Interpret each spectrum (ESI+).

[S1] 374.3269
[(265.253, 999) [C18H33O+] (297.279, 998) [C19H37O2+] (247.242, 938) [C18H31+] (135.117, 400) [C10H15+] (149.133, 318) [C11H17+] (97.101, 313) [C7H13+] (95.086, 294) [C7H11+] (121.101, 275) [C9H13+] (81.070, 264) [C6H9+] (163.148, 228) [C12H19+]]
ID: C21H44NO4+; most likely C21H40O4 as [M+NH4]+. No structure assigned. Class: Fatty Acyls. Estimated probability 1.00. tR 699 s.

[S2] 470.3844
[(133.101, 999) [C10H13+] (217.195, 937) [C16H25+] (235.206, 906) [C16H27O+] (151.112, 728) [C10H15O+] (95.086, 648) [C7H11+] (81.070, 601) [C6H9+] (109.101, 594) [C8H13+] (453.357, 549) [C27H49O5+] (107.086, 374) [C8H11+] (93.070, 367) [C7H9+]]
ID: C27H52NO5+; most likely C27H48O5 as [M+NH4]+. No structure assigned. Class: Fatty Acyls. Estimated probability 0.99. tR 698 s.

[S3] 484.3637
[(281.211, 999) [C17H29O3+] (309.206, 662) [C18H29O4+] (253.144, 358) [C14H21O4+] (249.185, 298) [C16H25O2+] (115.039, 260) [C5H7O3+] (225.149, 258) [C13H21O3+] (141.127, 236) [C9H17O+] (263.200, 215) [C17H27O2+] (291.196, 196) (133.101, 187) [C10H13+]]
ID: C27H50NO6+; most likely C27H46O6 as [M+NH4]+. No structure assigned. Estimated probability 0.96. tR 676 s.

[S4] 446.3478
[(161.081, 999) [C7H13O4+] (143.070, 796) [C7H11O3+] (259.190, 516) [C14H27O4+] (111.044, 465) [C6H7O2+] (115.075, 320) [C6H11O2+] (95.085, 318) [C7H11+] (81.070, 316) [C6H9+] (139.112, 292) [C9H15O+] (171.138, 262) [C10H19O2+] (129.055, 261) [C6H9O3+]]
ID: C24H48NO6+; most likely C24H44O6 as [M+NH4]+. No structure assigned. Estimated probability 0.96. tR 684 s.

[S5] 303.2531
[(117.055, 999) [C5H9O3+] (103.039, 525) [C4H7O3+] (135.065, 273) [C5H11O4+] (85.101, 50) [C6H13+] (75.044, 40) [C3H7O2+] (121.102, 35) (83.086, 25) (95.086, 24) (159.116, 22) (128.053, 19)]
ID: C17H35O4+; most likely C17H34O4 as [M+H]+. No structure assigned. Estimated probability 0.98. tR 675 s.

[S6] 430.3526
[(349.274, 999) [C22H37O3+] (367.284, 818) [C22H39O4+] (321.279, 573) [C21H37O2+] (293.284, 249) [C20H37O+] (141.127, 212) [C9H17O+] (331.264, 203) [C22H35O2+] (95.086, 200) [C7H11+] (81.070, 164) [C6H9+] (139.112, 159) [C9H15O+] (109.101, 158) [C8H13+]]
ID: C24H48NO5+; most likely C24H44O5 as [M+NH4]+. No structure assigned. Estimated probability 0.97. tR 684 s.
Candidates for C24H44O5 [M+NH4]+, with the chance of each: CCCCCCCCCCCCCCCCC1(OC)C=CC(CC(=O)OC)OO1 (0.17); other (0.83)

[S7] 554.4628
[(89.060, 999) (133.086, 592) (85.101, 183) [C6H13+] (177.112, 166) (537.438, 141) [C29H61O8+] (327.201, 91) [C14H31O8+] (97.101, 62) [C7H13+] (474.349, 59) (83.086, 57) [C6H11+] (111.117, 44) [C8H15+]]
ID: Level 3: related to the [M+NH4]+ ion of Polidocanol, CCCCCCCCCCCCOCCOCCOCCOCCOCCOCCOCCOCCOCCO, with -CH2O2 (-46.0055 Da). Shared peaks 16, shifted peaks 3. Ion C29H64NO8+, neutral C29H60O8. Treat the relationship as a lead only. tR 697 s.

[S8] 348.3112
[(117.055, 999) [C5H9O3+] (103.039, 519) [C4H7O3+] (135.065, 472) [C5H11O4+] (331.285, 74) [C19H39O4+] (85.102, 59) [C6H13+] (337.041, 39) (178.088, 36) (193.793, 34) (79.875, 31)]
ID: C19H42NO4+; most likely C19H38O4 as [M+NH4]+. No structure assigned. Estimated probability 0.98. tR 700 s.

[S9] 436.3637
[(117.055, 999) [C5H9O3+] (223.118, 163) [C9H19O6+] (89.060, 130) (85.101, 96) [C6H13+] (163.096, 65) [C7H15O4+] (87.044, 56) [C4H7O2+] (161.081, 36) (285.278, 30) (135.065, 28) (103.076, 27)]
ID: C23H50NO6+; most likely C23H46O6 as [M+NH4]+. No structure assigned. Estimated probability 0.99. tR 696 s.
Candidates for C23H46O6 [M+NH4]+, with the chance of each: CCCCCCCCCCCCCCOCCOCCOCCOCC(=O)OC (in silico) (0.20); other (0.80)

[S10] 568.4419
[(117.055, 999) [C5H9O3+] (89.060, 200) [C4H9O2+] (85.101, 105) [C6H13+] (568.439, 99) [precursor] (161.081, 92) [C7H13O4+] (133.086, 62) [C6H13O3+] (111.117, 60) [C8H15+] (109.101, 48) [C8H13+] (83.086, 48) [C6H11+] (97.101, 42) [C7H13+]]
ID: C29H62NO9+; most likely C29H58O9 as [M+NH4]+. No structure assigned. Class: Carboxylic acids and derivatives. Estimated probability 0.96. tR 691 s.
Candidates for C29H58O9 [M+NH4]+, with the chance of each: CCCCCCCCCCCCCCOCCOCCOCCOCCOCCOCCOCC(=O)OC (in silico) (0.21); other (0.79)

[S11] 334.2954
[(117.055, 999) [C5H9O3+] (135.065, 748) [C5H11O4+] (103.039, 584) [C4H7O3+] (227.201, 413) (85.101, 380) [C6H13+] (189.148, 291) [C10H21O3+] (317.269, 140) [C18H37O4+] (177.112, 100) (115.112, 90) [C7H15O+] (121.050, 69) [C4H9O4+]]
ID: C18H40NO4+; most likely C18H36O4 as [M+NH4]+. No structure assigned. Estimated probability 0.92. tR 674 s.

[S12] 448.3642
[(111.117, 999) [C8H15+] (103.039, 323) [C4H7O3+] (199.169, 306) [C12H23O2+] (121.050, 138) [C4H9O4+] (233.174, 25) (129.128, 22) (201.112, 21) (83.085, 16) (89.060, 14) (109.101, 13)]
ID: Tentative composition C24H50NO6+. Estimated probability 0.63. tR 692 s.

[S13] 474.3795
[(161.081, 999) [C7H13O4+] (143.070, 833) [C7H11O3+] (221.190, 657) [C15H25O+] (203.179, 487) [C15H23+] (109.101, 461) [C8H13+] (95.086, 459) [C7H11+] (111.044, 409) [C6H7O2+] (81.070, 383) [C6H9+] (239.200, 305) [C15H27O2+] (97.101, 276) [C7H13+]]
ID: The ion is C26H52NO6+. Estimated probability 0.99. tR 701 s.

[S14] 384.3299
[(319.300, 999) [C22H39O+] (95.086, 938) [C7H11+] (81.070, 738) [C6H9+] (109.101, 540) [C8H13+] (83.086, 470) [C6H11+] (336.326, 447) [C22H42NO+] (97.101, 385) [C7H13+] (301.290, 344) [C22H37+] (123.117, 339) [C9H15+] (135.117, 244) [C10H15+]]
ID: C23H46NOS+; most likely C23H45NOS as [M+H]+. No structure assigned. Estimated probability 0.85. tR 677 s.

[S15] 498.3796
[(281.211, 999) [C17H29O3+] (309.206, 699) [C18H29O4+] (253.144, 452) [C14H21O4+] (115.039, 403) [C5H7O3+] (225.149, 390) [C13H21O3+] (291.195, 332) (95.085, 324) [C7H11+] (249.186, 289) [C16H25O2+] (81.070, 288) [C6H9+] (193.122, 285) [C12H17O2+]]
ID: C28H52NO6+; most likely C28H48O6 as [M+NH4]+. No structure assigned. Estimated probability 0.95. tR 686 s.

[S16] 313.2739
[(299.259, 999) [C18H35O3+] (97.101, 873) [C7H13+] (81.070, 748) [C6H9+] (83.086, 692) [C6H11+] (95.086, 650) [C7H11+] (109.101, 601) [C8H13+] (123.117, 522) [C9H15+] (141.127, 503) [C9H17O+] (245.226, 470) [C18H29+] (111.117, 425) [C8H15+]]
ID: The ion is C19H37O3+. Class: Fatty Acyls. Estimated probability 0.99. tR 675 s.

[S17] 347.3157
[(89.060, 999) (151.097, 319) [C6H15O4+] (133.086, 197) (85.101, 171) [C6H13+] (107.070, 56) [C4H11O3+] (97.101, 27) (83.086, 20) (111.117, 15) (99.117, 14) (347.317, 11) [precursor]]
ID: The ion is C20H43O4+. Estimated probability 1.00. tR 684 s.

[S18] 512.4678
[(350.342, 999) [C23H44NO+] (163.133, 608) [C8H19O3+] (107.070, 352) [C4H11O3+] (89.060, 313) (95.086, 151) [C7H11+] (83.086, 146) [C6H11+] (101.096, 107) [C6H13O+] (81.070, 105) [C6H9+] (109.101, 100) [C8H13+] (97.101, 86) [C7H13+]]
ID: Tentative composition C31H62NO4+. Estimated probability 0.82. tR 688 s.

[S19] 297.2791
[(247.242, 999) [C18H31+] (135.117, 864) [C10H15+] (121.101, 779) [C9H13+] (95.086, 736) [C7H11+] (83.086, 695) [C6H11+] (97.101, 686) [C7H13+] (265.253, 665) [C18H33O+] (81.070, 622) [C6H9+] (149.133, 551) [C11H17+] (109.101, 482) [C8H13+]]
ID: The ion is C19H37O2+. Class: Fatty Acyls. Estimated probability 1.00. tR 698 s.

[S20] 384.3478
[(338.342, 999) [C22H44NO+] (97.101, 524) [C7H13+] (83.086, 501) [C6H11+] (240.232, 497) [C15H30NO+] (256.227, 475) [C15H30NO2+] (95.086, 370) [C7H11+] (109.101, 339) [C8H13+] (321.315, 324) [C22H41O+] (81.070, 314) [C6H9+] (111.117, 296) [C8H15+]]
ID: C23H46NO3+; most likely C23H45NO3 as [M+H]+. No structure assigned. Estimated probability 0.94. tR 690 s.
Candidates for C23H45NO3 [M+H]+, with the chance of each: 23-amino-23-oxotricosanoic acid, NC(=O)CCCCCCCCCCCCCCCCCCCCCC(=O)O (0.14); other (0.86)

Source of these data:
Source given for the study: environmental samples
Mass spectrometer: Q Exactive
Study design: Non-targeted metabolomics of dissolved organic matter extracted from coral reef seawater in Curacao. The runs are environmental samples with blanks and a pooled QC, and no experimental groups are defined.
Preparation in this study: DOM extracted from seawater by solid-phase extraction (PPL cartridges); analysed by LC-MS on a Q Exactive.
Setting: coral reef
Extract: solid-phase extraction (PPL)
Material: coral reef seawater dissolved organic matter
Method: Q Exactive LC-MS
Study: DOM - Curacao Coral Reef
Tags: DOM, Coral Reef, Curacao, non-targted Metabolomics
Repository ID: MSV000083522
